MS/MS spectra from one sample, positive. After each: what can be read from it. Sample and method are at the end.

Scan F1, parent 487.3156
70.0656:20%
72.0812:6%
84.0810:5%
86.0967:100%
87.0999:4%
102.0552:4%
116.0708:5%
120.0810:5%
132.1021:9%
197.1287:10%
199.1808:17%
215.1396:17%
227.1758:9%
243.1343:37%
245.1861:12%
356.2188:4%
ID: C23H43N4O7+; most likely C23H42N4O7 as [M+H]+. No structure assigned. Estimated probability 0.95. It comes off at 2.8 min.
Peaks: m/z 70.0656 C4H8N+ | m/z 72.0812 C4H10N+ | m/z 84.0810 C5H10N+ | m/z 86.0967 C5H12N+ | m/z 102.0552 C4H8NO2+ | m/z 116.0708 C5H10NO2+ | m/z 132.1021 C6H14NO2+ | m/z 197.1287 C10H17N2O2+ | m/z 199.1808 C11H23N2O+ | m/z 215.1396 C10H19N2O3+ | m/z 227.1758 C12H23N2O2+ | m/z 243.1343 C11H19N2O4+ | m/z 245.1861 C12H25N2O3+ | m/z 356.2188 C17H30N3O5+

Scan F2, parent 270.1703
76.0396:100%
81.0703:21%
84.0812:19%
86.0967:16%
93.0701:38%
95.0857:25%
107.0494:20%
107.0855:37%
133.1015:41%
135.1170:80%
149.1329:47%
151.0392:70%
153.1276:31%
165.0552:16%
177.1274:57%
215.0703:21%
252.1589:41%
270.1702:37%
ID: Composition C14H24NO4+; not identified further. Estimated probability 1.00. It comes off at 2.8 min.
Candidates for C14H23NO4 [M+H]+, with the chance of each: CCCCCC1C(=O)CCC1CC(=O)NCC(=O)O (in silico) 0.12 | other 0.88
Peaks: m/z 76.0396 C2H6NO2+ | m/z 81.0703 C6H9+ | m/z 84.0812 C5H10N+ | m/z 86.0967 C5H12N+ | m/z 93.0701 C7H9+ | m/z 95.0857 C7H11+ | m/z 107.0494 C7H7O+ | m/z 107.0855 C8H11+ | m/z 133.1015 C10H13+ | m/z 135.1170 C10H15+ | m/z 149.1329 C11H17+ | m/z 153.1276 C10H17O+ | m/z 177.1274 C12H17O+ (loss of C2H7NO3) | m/z 252.1589 C14H22NO3+ (loss of H2O) | m/z 270.1702 C14H24NO4+ precursor

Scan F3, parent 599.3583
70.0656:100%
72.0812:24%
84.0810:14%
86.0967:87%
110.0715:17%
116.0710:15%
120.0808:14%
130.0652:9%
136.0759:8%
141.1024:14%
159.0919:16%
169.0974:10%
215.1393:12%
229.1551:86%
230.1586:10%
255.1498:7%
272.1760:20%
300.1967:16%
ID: C31H47N6O6+; most likely C31H46N6O6 as [M+H]+. No structure assigned. Likely class: Polypeptides. Estimated probability 0.96. It comes off at 3.0 min.
Peaks: m/z 70.0656 C4H8N+ | m/z 72.0812 C4H10N+ | m/z 84.0810 C5H10N+ | m/z 86.0967 C5H12N+ | m/z 110.0715 C5H8N3+ | m/z 116.0710 C5H10NO2+ | m/z 130.0652 C9H8N+ | m/z 136.0759 C8H10NO+ | m/z 141.1024 C7H13N2O+ | m/z 159.0919 C10H11N2+ | m/z 169.0974 C8H13N2O2+ | m/z 215.1393 C10H19N2O3+ | m/z 229.1551 C11H21N2O3+ | m/z 255.1498 C16H19N2O+ | m/z 272.1760 C16H22N3O+ | m/z 300.1967 C19H26NO2+

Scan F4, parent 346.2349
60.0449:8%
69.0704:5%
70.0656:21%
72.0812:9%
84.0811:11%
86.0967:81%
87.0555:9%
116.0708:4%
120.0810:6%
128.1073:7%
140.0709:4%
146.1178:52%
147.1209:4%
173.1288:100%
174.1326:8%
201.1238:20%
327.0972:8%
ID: C16H32N3O5+; most likely C16H31N3O5 as [M+H]+. No structure assigned. Estimated probability 0.94. It comes off at 2.7 min.
Peaks: m/z 60.0449 C2H6NO+ | m/z 69.0704 C5H9+ | m/z 70.0656 C4H8N+ | m/z 72.0812 C4H10N+ | m/z 84.0811 C5H10N+ | m/z 86.0967 C5H12N+ | m/z 87.0555 C3H7N2O+ | m/z 116.0708 C5H10NO2+ | m/z 128.1073 C7H14NO+ | m/z 140.0709 C7H10NO2+ | m/z 146.1178 C7H16NO2+ | m/z 173.1288 C8H17N2O2+ | m/z 201.1238 C9H17N2O3+

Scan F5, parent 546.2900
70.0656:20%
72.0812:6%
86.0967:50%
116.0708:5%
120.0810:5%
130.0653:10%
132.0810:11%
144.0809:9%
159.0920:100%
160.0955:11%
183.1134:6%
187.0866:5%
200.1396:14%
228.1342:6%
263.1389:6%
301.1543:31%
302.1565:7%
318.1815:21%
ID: C27H40N5O7+; most likely C27H39N5O7 as [M+H]+. No structure assigned. Likely class: Polypeptides. Estimated probability 0.98. It comes off at 3.0 min.
Peaks: m/z 70.0656 C4H8N+ | m/z 72.0812 C4H10N+ | m/z 86.0967 C5H12N+ | m/z 116.0708 C5H10NO2+ | m/z 130.0653 C9H8N+ | m/z 132.0810 C9H10N+ | m/z 144.0809 C10H10N+ | m/z 159.0920 C10H11N2+ | m/z 183.1134 C9H15N2O2+ | m/z 187.0866 C11H11N2O+ | m/z 200.1396 C9H18N3O2+ | m/z 228.1342 C10H18N3O3+ | m/z 263.1389 C14H19N2O3+ | m/z 301.1543 C17H21N2O3+ | m/z 318.1815 C17H24N3O3+

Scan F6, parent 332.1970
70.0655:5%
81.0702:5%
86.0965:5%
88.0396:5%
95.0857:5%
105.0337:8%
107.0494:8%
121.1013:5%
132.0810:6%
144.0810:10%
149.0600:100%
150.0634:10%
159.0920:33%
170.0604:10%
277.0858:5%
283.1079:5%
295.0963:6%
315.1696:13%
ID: Best ion formula, uncertain: C18H26N3O3+. Estimated probability 0.53. It comes off at 3.0 min.
Peaks: m/z 70.0655 C4H8N+ | m/z 81.0702 C6H9+ | m/z 86.0965 C5H12N+ | m/z 88.0396 C3H6NO2+ | m/z 95.0857 C7H11+ | m/z 105.0337 C7H5O+ | m/z 107.0494 C7H7O+ | m/z 121.1013 C9H13+ | m/z 132.0810 C9H10N+ | m/z 144.0810 C10H10N+ | m/z 149.0600 C9H9O2+ | m/z 159.0920 C10H11N2+ | m/z 170.0604 C11H8NO+ | m/z 315.1696 C18H23N2O3+ (loss of NH3)

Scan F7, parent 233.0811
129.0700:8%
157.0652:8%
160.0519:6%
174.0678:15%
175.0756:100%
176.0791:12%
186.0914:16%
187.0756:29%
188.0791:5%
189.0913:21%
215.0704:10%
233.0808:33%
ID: Composition C13H13O4+; not identified further. Estimated probability 1.00. It comes off at 2.8 min.
Peaks: m/z 129.0700 C10H9+ | m/z 157.0652 C11H9O+ (loss of C2H4O3) | m/z 174.0678 C11H10O2+• | m/z 175.0756 C11H11O2+ (loss of C2H2O2) | m/z 187.0756 C12H11O2+ (loss of CH2O2) | m/z 189.0913 C12H13O2+ (loss of CO2) | m/z 215.0704 C13H11O3+ (loss of H2O) | m/z 233.0808 C13H13O4+ precursor

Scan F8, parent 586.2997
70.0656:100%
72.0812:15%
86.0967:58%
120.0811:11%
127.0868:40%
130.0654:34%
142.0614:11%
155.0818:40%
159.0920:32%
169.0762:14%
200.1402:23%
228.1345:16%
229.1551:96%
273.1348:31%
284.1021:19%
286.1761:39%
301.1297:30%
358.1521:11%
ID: C28H40N7O7+; most likely C28H39N7O7 as [M+H]+. No structure assigned. Likely class: Polypeptides. Estimated probability 0.98. It comes off at 2.8 min.
Peaks: m/z 70.0656 C4H8N+ | m/z 72.0812 C4H10N+ | m/z 86.0967 C5H12N+ | m/z 127.0868 C6H11N2O+ | m/z 130.0654 C9H8N+ | m/z 142.0614 C5H8N3O2+ | m/z 155.0818 C7H11N2O2+ | m/z 159.0920 C10H11N2+ | m/z 169.0762 C11H9N2+ | m/z 200.1402 C9H18N3O2+ | m/z 228.1345 C10H18N3O3+ | m/z 229.1551 C11H21N2O3+ | m/z 358.1521 C17H20N5O4+

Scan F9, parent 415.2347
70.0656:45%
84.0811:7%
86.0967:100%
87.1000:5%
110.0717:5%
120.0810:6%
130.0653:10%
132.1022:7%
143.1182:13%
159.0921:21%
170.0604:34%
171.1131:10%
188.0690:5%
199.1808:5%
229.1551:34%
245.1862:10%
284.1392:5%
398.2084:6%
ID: C22H31N4O4+; most likely C22H30N4O4 as [M+H]+. No structure assigned. Estimated probability 0.97. It comes off at 2.7 min.
Candidates for C22H30N4O4 [M+H]+, with the chance of each: CCC(C)C(NC(=O)C1CCCN1C(=O)C(N)Cc1c[nH]c2ccccc12)C(=O)O 0.49 | CC(C)CC(NC(=O)C1CCCN1C(=O)C(N)Cc1c[nH]c2ccccc12)C(=O)O 0.05 | other 0.46
Peaks: m/z 70.0656 C4H8N+ | m/z 84.0811 C5H10N+ | m/z 86.0967 C5H12N+ | m/z 110.0717 C5H8N3+ | m/z 130.0653 C9H8N+ | m/z 132.1022 C6H14NO2+ | m/z 143.1182 C7H15N2O+ | m/z 159.0921 C10H11N2+ | m/z 170.0604 C11H8NO+ | m/z 171.1131 C8H15N2O2+ | m/z 199.1808 C11H23N2O+ | m/z 229.1551 C11H21N2O3+ | m/z 245.1862 C12H25N2O3+ | m/z 284.1392 C16H18N3O2+ | m/z 398.2084 C22H28N3O4+ (loss of NH3)

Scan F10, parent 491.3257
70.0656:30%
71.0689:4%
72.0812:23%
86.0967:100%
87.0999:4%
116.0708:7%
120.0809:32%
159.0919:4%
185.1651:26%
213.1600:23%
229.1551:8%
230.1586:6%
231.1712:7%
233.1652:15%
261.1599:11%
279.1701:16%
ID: C26H43N4O5+; most likely C26H42N4O5 as [M+H]+. No structure assigned. Estimated probability 0.98. It comes off at 3.1 min.
Peaks: m/z 70.0656 C4H8N+ | m/z 72.0812 C4H10N+ | m/z 86.0967 C5H12N+ | m/z 116.0708 C5H10NO2+ | m/z 159.0919 C10H11N2+ | m/z 185.1651 C10H21N2O+ | m/z 213.1600 C11H21N2O2+ | m/z 229.1551 C11H21N2O3+ | m/z 231.1712 C11H23N2O3+ | m/z 233.1652 C14H21N2O+ | m/z 261.1599 C15H21N2O2+ | m/z 279.1701 C15H23N2O3+

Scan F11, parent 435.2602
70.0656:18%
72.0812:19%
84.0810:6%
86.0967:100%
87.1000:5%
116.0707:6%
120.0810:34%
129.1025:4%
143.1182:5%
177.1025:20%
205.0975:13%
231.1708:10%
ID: C22H35N4O5+; most likely C22H34N4O5 as [M+H]+. No structure assigned. Likely class: Polypeptides. Estimated probability 0.96. It comes off at 2.7 min.
Peaks: m/z 70.0656 C4H8N+ | m/z 72.0812 C4H10N+ | m/z 84.0810 C5H10N+ | m/z 86.0967 C5H12N+ | m/z 116.0707 C5H10NO2+ | m/z 129.1025 C6H13N2O+ | m/z 143.1182 C7H15N2O+ | m/z 177.1025 C10H13N2O+ | m/z 205.0975 C11H13N2O2+ | m/z 231.1708 C11H23N2O3+

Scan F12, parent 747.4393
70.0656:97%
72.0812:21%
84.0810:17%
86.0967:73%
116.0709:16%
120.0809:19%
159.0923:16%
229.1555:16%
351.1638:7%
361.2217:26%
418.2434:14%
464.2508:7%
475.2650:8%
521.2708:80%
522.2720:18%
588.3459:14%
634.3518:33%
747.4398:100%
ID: C34H60N8NaO9+; most likely C34H60N8O9 as [M+Na]+. No structure assigned. This ion alone may not settle the call. Estimated probability 0.91. It comes off at 3.0 min.
Peaks: m/z 70.0656 C4H8N+ | m/z 72.0812 C4H10N+ | m/z 84.0810 C5H10N+ | m/z 86.0967 C5H12N+ | m/z 116.0709 C5H10NO2+ | m/z 159.0923 C10H11N2+ | m/z 634.3518 C28H49N7NaO8+ | m/z 747.4398 C34H60N8NaO9+ precursor

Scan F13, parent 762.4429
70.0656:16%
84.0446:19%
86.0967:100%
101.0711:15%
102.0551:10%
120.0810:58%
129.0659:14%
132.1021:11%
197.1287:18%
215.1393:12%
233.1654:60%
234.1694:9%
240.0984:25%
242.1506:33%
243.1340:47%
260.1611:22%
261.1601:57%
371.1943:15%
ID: C37H60N7O10+; most likely C37H59N7O10 as [M+H]+. No structure assigned. Estimated probability 0.95. It comes off at 3.1 min.
Peaks: m/z 70.0656 C4H8N+ | m/z 84.0446 C4H6NO+ | m/z 86.0967 C5H12N+ | m/z 101.0711 C4H9N2O+ | m/z 102.0551 C4H8NO2+ | m/z 129.0659 C5H9N2O2+ | m/z 132.1021 C6H14NO2+ | m/z 197.1287 C10H17N2O2+ | m/z 215.1393 C10H19N2O3+ | m/z 233.1654 C14H21N2O+ | m/z 242.1506 C11H20N3O3+ | m/z 243.1340 C11H19N2O4+ | m/z 261.1601 C15H21N2O2+ | m/z 371.1943 C16H27N4O6+

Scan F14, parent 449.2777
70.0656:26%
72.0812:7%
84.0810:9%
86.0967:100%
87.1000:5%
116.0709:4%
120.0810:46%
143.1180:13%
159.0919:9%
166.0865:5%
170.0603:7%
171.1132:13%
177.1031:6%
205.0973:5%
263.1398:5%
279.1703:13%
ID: C23H37N4O5+; most likely C23H36N4O5 as [M+H]+. No structure assigned. Estimated probability 0.95. It comes off at 3.0 min.
Peaks: m/z 70.0656 C4H8N+ | m/z 72.0812 C4H10N+ | m/z 84.0810 C5H10N+ | m/z 86.0967 C5H12N+ | m/z 116.0709 C5H10NO2+ | m/z 143.1180 C7H15N2O+ | m/z 159.0919 C10H11N2+ | m/z 166.0865 C9H12NO2+ | m/z 170.0603 C11H8NO+ | m/z 171.1132 C8H15N2O2+ | m/z 177.1031 C10H13N2O+ | m/z 205.0973 C11H13N2O2+ | m/z 263.1398 C14H19N2O3+ | m/z 279.1703 C15H23N2O3+

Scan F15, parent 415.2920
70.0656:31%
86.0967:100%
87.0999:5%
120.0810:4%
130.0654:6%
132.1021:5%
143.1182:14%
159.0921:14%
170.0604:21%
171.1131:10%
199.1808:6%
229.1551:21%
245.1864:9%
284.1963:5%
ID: C20H39N4O5+; most likely C20H38N4O5 as [M+H]+. No structure assigned. Estimated probability 0.97. It comes off at 2.7 min.
Peaks: m/z 70.0656 C4H8N+ | m/z 86.0967 C5H12N+ | m/z 130.0654 C9H8N+ | m/z 132.1021 C6H14NO2+ | m/z 143.1182 C7H15N2O+ | m/z 159.0921 C10H11N2+ | m/z 170.0604 C11H8NO+ | m/z 171.1131 C8H15N2O2+ | m/z 199.1808 C11H23N2O+ | m/z 229.1551 C11H21N2O3+ | m/z 245.1864 C12H25N2O3+ | m/z 284.1963 C14H26N3O3+

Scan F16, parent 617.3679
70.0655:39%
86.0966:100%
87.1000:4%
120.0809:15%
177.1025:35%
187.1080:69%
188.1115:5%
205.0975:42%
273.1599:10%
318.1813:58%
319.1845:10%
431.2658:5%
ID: C31H49N6O7+; most likely C31H48N6O7 as [M+H]+. No structure assigned. Likely class: Polypeptides. Estimated probability 0.96. It comes off at 3.0 min.
Peaks: m/z 70.0655 C4H8N+ | m/z 86.0966 C5H12N+ | m/z 177.1025 C10H13N2O+ | m/z 187.1080 C8H15N2O3+ | m/z 205.0975 C11H13N2O2+ | m/z 273.1599 C16H21N2O2+ | m/z 318.1813 C17H24N3O3+ | m/z 431.2658 C23H35N4O4+

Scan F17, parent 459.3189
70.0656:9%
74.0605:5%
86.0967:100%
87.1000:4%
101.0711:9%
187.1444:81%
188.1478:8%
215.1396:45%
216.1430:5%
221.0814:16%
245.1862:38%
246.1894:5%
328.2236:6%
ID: C22H43N4O6+; most likely C22H42N4O6 as [M+H]+. No structure assigned. Estimated probability 0.94. It comes off at 2.7 min.
Peaks: m/z 70.0656 C4H8N+ | m/z 74.0605 C3H8NO+ | m/z 86.0967 C5H12N+ | m/z 101.0711 C4H9N2O+ | m/z 187.1444 C9H19N2O2+ | m/z 215.1396 C10H19N2O3+ | m/z 245.1862 C12H25N2O3+ | m/z 328.2236 C16H30N3O4+

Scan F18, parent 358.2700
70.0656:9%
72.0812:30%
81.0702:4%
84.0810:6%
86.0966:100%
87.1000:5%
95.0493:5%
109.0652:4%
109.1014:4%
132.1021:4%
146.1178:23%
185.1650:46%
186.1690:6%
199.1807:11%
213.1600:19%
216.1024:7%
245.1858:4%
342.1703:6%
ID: C18H36N3O4+; most likely C18H35N3O4 as [M+H]+. No structure assigned. Likely class: Polypeptides. Estimated probability 0.95. It comes off at 2.9 min.
Peaks: m/z 70.0656 C4H8N+ | m/z 72.0812 C4H10N+ | m/z 81.0702 C6H9+ | m/z 84.0810 C5H10N+ | m/z 86.0966 C5H12N+ | m/z 95.0493 C6H7O+ | m/z 109.0652 C7H9O+ | m/z 109.1014 C8H13+ | m/z 132.1021 C6H14NO2+ | m/z 146.1178 C7H16NO2+ | m/z 185.1650 C10H21N2O+ | m/z 199.1807 C11H23N2O+ | m/z 213.1600 C11H21N2O2+ | m/z 245.1858 C12H25N2O3+

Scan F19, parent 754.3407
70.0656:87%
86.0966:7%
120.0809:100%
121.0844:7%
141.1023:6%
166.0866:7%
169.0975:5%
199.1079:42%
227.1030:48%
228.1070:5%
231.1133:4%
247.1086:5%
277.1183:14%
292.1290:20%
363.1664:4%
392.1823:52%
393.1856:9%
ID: C36H48N7O11+; most likely C36H47N7O11 as [M+H]+. No structure assigned. Likely class: Polypeptides. Estimated probability 0.97. It comes off at 2.8 min.
Peaks: m/z 70.0656 C4H8N+ | m/z 86.0966 C5H12N+ | m/z 141.1023 C7H13N2O+ | m/z 166.0866 C9H12NO2+ | m/z 169.0975 C8H13N2O2+ | m/z 199.1079 C9H15N2O3+ | m/z 231.1133 C13H15N2O2+ | m/z 247.1086 C13H15N2O3+ | m/z 292.1290 C14H18N3O4+

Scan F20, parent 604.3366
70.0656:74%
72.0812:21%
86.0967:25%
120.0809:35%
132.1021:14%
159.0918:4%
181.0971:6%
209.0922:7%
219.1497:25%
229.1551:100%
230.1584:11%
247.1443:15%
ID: Composition C30H46N5O8+; not identified further. Estimated probability 0.95. It comes off at 2.7 min.
Peaks: m/z 70.0656 C4H8N+ | m/z 72.0812 C4H10N+ | m/z 86.0967 C5H12N+ | m/z 132.1021 C6H14NO2+ | m/z 159.0918 C10H11N2+ | m/z 181.0971 C9H13N2O2+ | m/z 209.0922 C10H13N2O3+ | m/z 219.1497 C13H19N2O+ | m/z 229.1551 C11H21N2O3+ | m/z 247.1443 C14H19N2O2+

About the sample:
Organism or sample type: Mus musculus
Instrument: QExactive
Study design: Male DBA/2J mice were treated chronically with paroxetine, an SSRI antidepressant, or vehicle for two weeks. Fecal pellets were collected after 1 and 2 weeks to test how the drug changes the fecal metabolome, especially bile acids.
Strain: DBA/2J
Material: feces
Time: 1 week
Data set: Mouse Paroxetine administration
Tags: fecal metabolome, paroxetine, mouse
